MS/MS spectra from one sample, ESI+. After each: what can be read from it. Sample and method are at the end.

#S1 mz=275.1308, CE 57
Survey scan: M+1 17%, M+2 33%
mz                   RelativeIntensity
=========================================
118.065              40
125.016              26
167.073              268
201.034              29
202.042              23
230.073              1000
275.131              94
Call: C16H19ClN2, seen as [M+H]+. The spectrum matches chlorpheniramine, CN(C)CCC(c1ccc(Cl)cc1)c1ccccn1 (MSI level 2). Class: Pyridines and derivatives. Retention 0.9 min.

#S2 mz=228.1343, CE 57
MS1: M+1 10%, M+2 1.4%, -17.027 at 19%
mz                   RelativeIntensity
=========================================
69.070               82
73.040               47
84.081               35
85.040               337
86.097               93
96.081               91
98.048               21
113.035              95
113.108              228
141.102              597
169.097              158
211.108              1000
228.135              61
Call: Likely formula C10H17N3O3 ([M+H]+, ion C10H18N3O3+). Likely class: Carboxylic acids and derivatives. Retention 0.9 min.
Chance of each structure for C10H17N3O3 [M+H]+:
- Cordycedipeptide A, CCC(C)C1NC(=O)C(CC(N)=O)NC1=O 0.39
- CC(C)CC1NC(=O)C(CC(N)=O)NC1=O 0.20
- none of these 0.41

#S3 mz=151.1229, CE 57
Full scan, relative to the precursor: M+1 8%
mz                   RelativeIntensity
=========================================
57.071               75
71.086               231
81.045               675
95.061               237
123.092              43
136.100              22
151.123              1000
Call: Ion formula C9H15N2+; adduct and structure open. Retention 0.9 min.

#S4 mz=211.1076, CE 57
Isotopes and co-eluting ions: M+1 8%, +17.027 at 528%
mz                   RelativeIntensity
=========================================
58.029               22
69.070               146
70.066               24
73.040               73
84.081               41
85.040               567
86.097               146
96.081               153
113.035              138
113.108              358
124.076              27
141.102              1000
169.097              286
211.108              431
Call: Ion formula C10H15N2O3+; adduct and structure open. Likely class: Carboxylic acids and derivatives. Retention 0.9 min.

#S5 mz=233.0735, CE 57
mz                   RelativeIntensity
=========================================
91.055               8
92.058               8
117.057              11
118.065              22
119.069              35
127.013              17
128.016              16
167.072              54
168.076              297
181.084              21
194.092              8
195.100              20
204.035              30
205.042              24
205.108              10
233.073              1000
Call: Unassigned. Retention 0.9 min.

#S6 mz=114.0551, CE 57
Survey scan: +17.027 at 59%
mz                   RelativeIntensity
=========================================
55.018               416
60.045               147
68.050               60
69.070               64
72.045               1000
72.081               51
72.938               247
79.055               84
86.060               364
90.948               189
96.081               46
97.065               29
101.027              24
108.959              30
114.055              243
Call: Ion formula C5H8NO2+; adduct and structure open. Retention 0.9 min.
Chance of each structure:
- N-formyl-N-methylprop-2-enamide, C=CC(=O)N(C)C=O as [M+H]+ 0.06
- N-Acetyl-beta-alanine, CC(=O)NCCC(=O)O as [M+H-H2O]+ 0.05
- N-ethenyl-N-formylacetamide, C=CN(C=O)C(C)=O as [M+H]+ 0.03
- Glutarimide, O=C1CCCC(=O)N1 as [M+H]+ 0.03
- none of these 0.83

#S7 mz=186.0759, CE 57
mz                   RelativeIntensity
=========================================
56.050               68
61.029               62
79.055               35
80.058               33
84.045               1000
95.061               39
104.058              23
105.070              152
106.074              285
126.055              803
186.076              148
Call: Ion formula C8H12NO4+; adduct and structure open. Retention 0.9 min.

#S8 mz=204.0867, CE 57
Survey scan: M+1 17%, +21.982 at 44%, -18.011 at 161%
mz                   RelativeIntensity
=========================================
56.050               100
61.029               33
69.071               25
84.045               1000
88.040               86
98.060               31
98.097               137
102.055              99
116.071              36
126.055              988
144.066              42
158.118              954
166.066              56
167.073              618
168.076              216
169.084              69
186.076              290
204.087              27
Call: Fragments: 186.076 C8H12NO4+, 126.055 C6H8NO2+, 102.055 C4H8NO2+, 98.097 C6H12N+, 84.045 C4H6NO+, 56.050 C3H6N+. Ion formula C8H14NO5+; adduct and structure open. Retention 0.9 min.
Chance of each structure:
- N-acetylglucosamine, CC(=O)NC1C(O)OC(CO)C(O)C1O as [M+H-H2O]+ 0.21
- CC1=NC2C(O1)OC(CO)C(O)C2O as [M+H]+ 0.07
- CC(=O)NC1C2OCC(O2)C(O)C1O as [M+H]+ 0.06
- 2-Acetamidoglucal, CC(=O)NC1=COC(CO)C(O)C1O as [M+H]+ 0.03
- none of these 0.63

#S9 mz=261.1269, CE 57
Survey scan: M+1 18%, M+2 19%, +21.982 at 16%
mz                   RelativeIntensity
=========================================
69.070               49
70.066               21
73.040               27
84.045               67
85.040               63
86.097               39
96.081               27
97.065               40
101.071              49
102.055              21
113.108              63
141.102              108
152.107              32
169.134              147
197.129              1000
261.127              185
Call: Likely formula C11H20N2O3S ([M+H]+, ion C11H21N2O3S+). Likely class: Carboxylic acids and derivatives. Retention 0.9 min.

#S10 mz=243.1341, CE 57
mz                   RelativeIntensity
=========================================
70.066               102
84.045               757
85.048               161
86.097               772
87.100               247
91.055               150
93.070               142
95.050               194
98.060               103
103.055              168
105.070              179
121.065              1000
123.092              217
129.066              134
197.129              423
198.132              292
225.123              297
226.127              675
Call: Peaks explained: 197.129 C10H17N2O2+, 121.065 C8H9O+, 86.097 C5H12N+, 84.045 C4H6NO+. Likely formula C11H18N2O4 ([M+H]+, ion C11H19N2O4+). Likely class: Carboxylic acids and derivatives. Retention 0.9 min.
Chance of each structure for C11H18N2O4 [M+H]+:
- CC(C)CC1NC(=O)C(CCC(=O)O)NC1=O 0.48
- 3-(5-butan-2-yl-3,6-dioxopiperazin-2-yl)propanoic acid, CCC(C)C1NC(=O)C(CCC(=O)O)NC1=O 0.04
- none of these 0.48

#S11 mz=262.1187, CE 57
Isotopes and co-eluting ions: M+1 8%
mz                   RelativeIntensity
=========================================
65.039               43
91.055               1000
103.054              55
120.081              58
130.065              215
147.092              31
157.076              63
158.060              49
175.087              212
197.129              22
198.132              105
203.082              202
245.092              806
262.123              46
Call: Likely formula C13H15N3O3 ([M+H]+, ion C13H16N3O3+). Retention 1.0 min.
Chance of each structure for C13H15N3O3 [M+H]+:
- 2-[(2S,5S)-5-benzyl-3,6-dioxopiperazin-2-yl]acetamide, NC(=O)CC1NC(=O)C(Cc2ccccc2)NC1=O (in silico) 0.21
- none of these 0.79

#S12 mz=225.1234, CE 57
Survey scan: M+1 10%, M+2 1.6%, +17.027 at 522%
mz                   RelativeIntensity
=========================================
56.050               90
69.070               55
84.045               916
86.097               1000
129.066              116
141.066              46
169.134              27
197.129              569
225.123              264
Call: Ion formula C11H17N2O3+; adduct and structure open. Likely class: Carboxylic acids and derivatives. Retention 1.0 min.

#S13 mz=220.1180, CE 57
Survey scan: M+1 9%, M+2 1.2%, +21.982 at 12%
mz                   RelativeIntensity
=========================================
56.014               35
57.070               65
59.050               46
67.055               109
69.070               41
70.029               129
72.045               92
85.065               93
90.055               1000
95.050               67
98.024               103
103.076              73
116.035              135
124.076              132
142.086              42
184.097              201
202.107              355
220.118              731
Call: Level 2: pantothenic acid | C9H17NO5 | [M+H]+ | CC(C)(CO)C(O)C(=O)NCCC(=O)O. Belongs to Organic oxygen compounds / Organooxygen compounds. Retention 1.0 min.

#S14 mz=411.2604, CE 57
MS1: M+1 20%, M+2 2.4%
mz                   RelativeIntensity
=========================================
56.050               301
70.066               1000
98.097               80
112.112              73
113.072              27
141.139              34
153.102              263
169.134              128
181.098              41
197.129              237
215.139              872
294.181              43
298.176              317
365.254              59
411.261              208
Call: Fragment formulas: 298.176 C14H24N3O4+, 215.139 C10H19N2O3+, 70.066 C4H8N+. Likely formula C20H34N4O5 ([M+H]+, ion C20H35N4O5+). Likely class: Polypeptides. Retention 1.0 min.

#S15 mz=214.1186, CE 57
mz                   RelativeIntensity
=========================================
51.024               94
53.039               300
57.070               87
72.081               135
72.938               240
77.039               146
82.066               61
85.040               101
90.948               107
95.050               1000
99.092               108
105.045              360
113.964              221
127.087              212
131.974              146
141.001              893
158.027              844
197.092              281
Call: Fragment formulas: 105.045 C6H5N2+, 95.050 C6H7O+, 53.039 C4H5+. Likely formula C9H15N3O3 ([M+H]+, ion C9H16N3O3+). Likely class: Carboxylic acids and derivatives. Retention 1.0 min.
Chance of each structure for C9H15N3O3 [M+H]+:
- 2-[(2S,5S)-3,6-dioxo-5-propan-2-ylpiperazin-2-yl]acetamide, CC(C)C1NC(=O)C(CC(N)=O)NC1=O (in silico) 0.14
- N-[1-(2,5-dioxoimidazolidin-4-yl)-2-methylpropyl]acetamide, CC(=O)NC(C(C)C)C1NC(=O)NC1=O 0.03
- none of these 0.83

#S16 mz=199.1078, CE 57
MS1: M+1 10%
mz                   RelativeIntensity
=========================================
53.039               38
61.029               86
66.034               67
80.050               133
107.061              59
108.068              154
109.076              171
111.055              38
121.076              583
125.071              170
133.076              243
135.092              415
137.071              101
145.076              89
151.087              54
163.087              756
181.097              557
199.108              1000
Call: Fragment formulas: 181.097 C9H13N2O2+, 163.087 C9H11N2O+, 121.076 C7H9N2+. Likely formula C9H14N2O3 ([M+H]+, ion C9H15N2O3+). Likely class: Diazines. Retention 1.0 min.
Chance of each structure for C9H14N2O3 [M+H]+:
- 4-(6-methylpyrazin-2-yl)butane-1,2,3-triol, Cc1cncc(CC(O)C(O)CO)n1 0.16
- 2-Methyl-3-(2',3',4'-trihydroxybutyl)pyrazine, Cc1nccnc1CC(O)C(O)CO 0.13
- none of these 0.71

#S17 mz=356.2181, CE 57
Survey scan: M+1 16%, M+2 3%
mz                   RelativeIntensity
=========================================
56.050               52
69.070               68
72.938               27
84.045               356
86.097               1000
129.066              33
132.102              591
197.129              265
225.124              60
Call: Main product ions: 225.124 C11H17N2O3+, 197.129 C10H17N2O2+, 132.102 C6H14NO2+, 86.097 C5H12N+, 84.045 C4H6NO+, 69.070 C5H9+. Ion formula C17H30N3O5+; adduct and structure open. Retention 1.0 min.

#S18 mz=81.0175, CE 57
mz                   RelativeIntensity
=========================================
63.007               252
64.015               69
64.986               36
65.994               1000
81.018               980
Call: Unassigned. Retention 1.0 min.

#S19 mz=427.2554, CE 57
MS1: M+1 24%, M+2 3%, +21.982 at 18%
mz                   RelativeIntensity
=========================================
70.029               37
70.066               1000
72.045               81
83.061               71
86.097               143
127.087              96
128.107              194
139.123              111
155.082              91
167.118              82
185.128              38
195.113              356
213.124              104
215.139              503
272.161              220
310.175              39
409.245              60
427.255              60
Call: Likely formula C20H34N4O6 ([M+H]+, ion C20H35N4O6+). Likely class: Polypeptides. Retention 1.0 min.
Chance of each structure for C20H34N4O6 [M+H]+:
- CC(=O)NC(CC(C)C)C(=O)NCC(=O)N1CCCC1C(=O)NC(C(=O)O)C(C)C (in silico) 0.12
- none of these 0.88

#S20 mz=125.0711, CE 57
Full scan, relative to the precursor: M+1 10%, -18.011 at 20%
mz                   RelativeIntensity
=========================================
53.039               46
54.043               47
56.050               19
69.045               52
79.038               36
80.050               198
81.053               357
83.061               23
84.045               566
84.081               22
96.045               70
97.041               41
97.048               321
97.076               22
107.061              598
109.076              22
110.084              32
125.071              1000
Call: Ion formula C6H9N2O+; adduct and structure open. Retention 1.0 min.

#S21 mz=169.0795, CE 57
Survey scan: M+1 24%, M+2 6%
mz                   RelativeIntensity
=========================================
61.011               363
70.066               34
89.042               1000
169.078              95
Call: Unknown. Retention 1.0 min.

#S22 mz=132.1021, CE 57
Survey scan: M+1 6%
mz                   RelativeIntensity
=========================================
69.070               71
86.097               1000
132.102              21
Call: Ion formula C6H14NO2+; adduct and structure open. Likely class: Carboxylic acids and derivatives. May be an in-source fragment. Retention 1.0 min.

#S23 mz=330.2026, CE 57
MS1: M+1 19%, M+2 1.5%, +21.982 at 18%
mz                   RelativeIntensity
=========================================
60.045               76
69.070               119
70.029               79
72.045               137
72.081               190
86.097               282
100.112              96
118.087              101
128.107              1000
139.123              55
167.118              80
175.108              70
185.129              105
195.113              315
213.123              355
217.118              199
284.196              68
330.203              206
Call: Likely formula C15H27N3O5 ([M+H]+, ion C15H28N3O5+). Likely class: Carboxylic acids and derivatives. Retention 1.0 min.

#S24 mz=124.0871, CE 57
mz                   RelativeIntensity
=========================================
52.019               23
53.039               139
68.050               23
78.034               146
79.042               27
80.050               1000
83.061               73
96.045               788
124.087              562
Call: Peaks explained: 80.050 C5H6N+, 78.034 C5H4N+, 53.039 C4H5+. Likely formula C6H9N3 ([M+H]+, ion C6H10N3+). Retention 1.0 min.
Chance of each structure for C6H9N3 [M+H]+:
- benzene-1,3,5-triamine, Nc1cc(N)cc(N)c1 0.12
- 2,5-dimethylpyrimidin-4-amine, Cc1ncc(C)c(N)n1 0.05
- 2-amino-4,6-dimethylpyrimidine, Cc1cc(C)nc(N)n1 0.04
- none of these 0.79

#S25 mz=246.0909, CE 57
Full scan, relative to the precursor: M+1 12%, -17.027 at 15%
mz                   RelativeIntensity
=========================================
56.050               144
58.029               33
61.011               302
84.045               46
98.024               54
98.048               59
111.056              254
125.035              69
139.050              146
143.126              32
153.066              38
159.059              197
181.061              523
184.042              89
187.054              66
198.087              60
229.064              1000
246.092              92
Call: Fragment formulas: 229.064 C9H13N2O3S+, 181.061 C8H9N2O3+. Likely formula C9H15N3O3S ([M+H]+, ion C9H16N3O3S+). Retention 1.0 min.
Chance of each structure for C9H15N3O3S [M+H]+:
- CSCCC1NC(=O)C(CC(N)=O)NC1=O (in silico) 0.17
- none of these 0.83

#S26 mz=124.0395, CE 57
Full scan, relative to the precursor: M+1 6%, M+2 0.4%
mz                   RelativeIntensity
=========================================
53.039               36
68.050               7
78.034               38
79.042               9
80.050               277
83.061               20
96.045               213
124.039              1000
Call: C6H5NO2, seen as [M+H]+. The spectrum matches nicotinic acid, c1ncccc1C(=O)O (MSI level 2). The spectrum does not separate it from Isonicotinic acid (O=C(O)c1ccncc1). Compound class: Pyridines and derivatives. Retention 1.0 min.

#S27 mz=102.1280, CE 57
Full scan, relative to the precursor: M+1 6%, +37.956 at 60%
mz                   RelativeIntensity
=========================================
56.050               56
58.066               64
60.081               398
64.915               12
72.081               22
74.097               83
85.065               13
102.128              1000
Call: Ion formula C6H16N+; adduct and structure open. Likely class: Organonitrogen compounds. Retention 1.1 min.

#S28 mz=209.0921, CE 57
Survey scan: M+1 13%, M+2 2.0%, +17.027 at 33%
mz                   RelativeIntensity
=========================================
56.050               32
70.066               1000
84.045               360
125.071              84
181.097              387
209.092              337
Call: Ion formula C10H13N2O3+; adduct and structure open. Likely class: Carboxylic acids and derivatives. Retention 1.1 min.

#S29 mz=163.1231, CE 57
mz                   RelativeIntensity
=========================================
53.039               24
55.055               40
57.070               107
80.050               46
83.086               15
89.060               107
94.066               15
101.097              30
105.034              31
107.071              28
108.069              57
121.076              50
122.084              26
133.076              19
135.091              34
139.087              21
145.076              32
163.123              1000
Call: Ion formula C10H15N2+; adduct and structure open. Likely class: Diazines. Retention 1.1 min.
Chance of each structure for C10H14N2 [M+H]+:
- CC(C)=Cc1nc(C)cnc1C (in silico) 0.05
- 3,5-dimethyl-2-(2-methylprop-1-enyl)pyrazine, CC(C)=Cc1ncc(C)nc1C 0.04
- CC(C)=Cc1cnc(C)c(C)n1 (in silico) 0.03
- none of these 0.88

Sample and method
Acquired on: Thermo Q Exactive HF hybrid Orbitrap
Preparation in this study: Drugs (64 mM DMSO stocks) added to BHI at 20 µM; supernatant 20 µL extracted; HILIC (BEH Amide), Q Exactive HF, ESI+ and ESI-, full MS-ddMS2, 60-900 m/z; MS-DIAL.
Medium: Brain Heart Infusion
Material: bacterial growth medium
Run type: medium control
Treatment: Chlorpheniraminemaleate
Dose: 20 µM
Project: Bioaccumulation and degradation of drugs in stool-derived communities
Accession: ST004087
